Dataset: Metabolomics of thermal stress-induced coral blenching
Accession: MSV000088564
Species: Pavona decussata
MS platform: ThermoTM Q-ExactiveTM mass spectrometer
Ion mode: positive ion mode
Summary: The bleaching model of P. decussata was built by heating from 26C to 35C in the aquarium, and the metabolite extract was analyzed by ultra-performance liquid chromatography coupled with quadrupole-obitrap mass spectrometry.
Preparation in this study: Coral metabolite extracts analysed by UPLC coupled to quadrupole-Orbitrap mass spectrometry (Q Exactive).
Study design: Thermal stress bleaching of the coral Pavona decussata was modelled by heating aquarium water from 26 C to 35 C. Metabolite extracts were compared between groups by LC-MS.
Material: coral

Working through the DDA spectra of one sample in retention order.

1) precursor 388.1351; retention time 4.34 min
{72.081, 148} C4H10N+
{75.104, 59}
{84.045, 248} C4H6NO+
{84.081, 67} C5H10N+
{84.936, 62}
{86.097, 185} C5H12N+
{99.878, 62}
{102.055, 442} C4H8NO2+
{129.102, 79} C6H13N2O+
{130.050, 996} C5H8NO3+
{147.076, 170} C5H11N2O3+
{147.113, 170} C6H15N2O2+
{150.054, 66}
{168.066, 181} C8H10NO3+
{172.101, 65}
{195.076, 83} C9H11N2O3+
{196.061, 247} C9H10NO4+
{213.087, 323} C9H13N2O4+
{214.071, 179} C9H12NO5+
{241.081, 404}
{259.092, 999} C10H15N2O6+
{260.197, 58}
{296.123, 75}
{324.119, 187} C14H18N3O6+ loss of CH2O2 + H2O
{325.103, 172} C14H17N2O7+ loss of CH5NO2
{327.080, 75}
{342.129, 627} C14H20N3O7+ loss of CH2O2
{370.125, 173} C15H20N3O8+ loss of H2O
{388.134, 233} precursor
The ion is C15H22N3O9+. Class: Carboxylic acids and derivatives. Estimated probability 0.93.

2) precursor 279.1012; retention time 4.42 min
{56.050, 72} C3H6N+
{57.070, 47}
{61.011, 51} C2H5S+
{67.908, 65}
{70.066, 32}
{72.081, 60}
{84.045, 238} C4H6NO+
{84.081, 38}
{86.097, 183}
{102.055, 46} C4H8NO2+
{104.053, 475} C4H10NS+
{120.081, 46}
{129.103, 40}
{130.050, 145} C5H8NO3+
{130.086, 55}
{133.032, 367} C5H9O2S+
{147.113, 67}
{149.023, 962}
{150.027, 40}
{150.058, 999} C5H12NO2S+
{150.091, 102}
{168.065, 37} C8H10NO3+
{177.102, 83}
{216.069, 60} C9H14NO3S+ loss of CH5NO2
{244.092, 80}
{246.183, 36}
{259.765, 32}
{262.074, 89} C10H16NO5S+ loss of NH3
{262.101, 34}
{279.101, 201} precursor
Tentative: gamma-Glutamylmethionine (C10H18N2O5S, [M+H]+), CSCCC(N=C(O)CCC(N)C(=O)O)C(=O)O, or a close isomer.

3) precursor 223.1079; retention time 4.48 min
{58.066, 96} C3H8N+
{93.070, 71} C7H9+
{120.081, 853} C8H10N+
{121.083, 54}
{149.023, 825}
{165.055, 280} C9H9O3+ loss of C2H6N2
{166.086, 999} C9H12NO2+ loss of C2H3NO
{166.142, 59}
{177.055, 359}
{177.102, 277} C10H13N2O+ loss of CH2O2
{223.110, 80} precursor
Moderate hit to Glycyl-L-phenylalanine, NCC(=O)NC(Cc1ccccc1)C(=O)O; C11H14N2O3 as [M+H]+. The formula is firmer than the structure. Class: Carboxylic acids and derivatives.
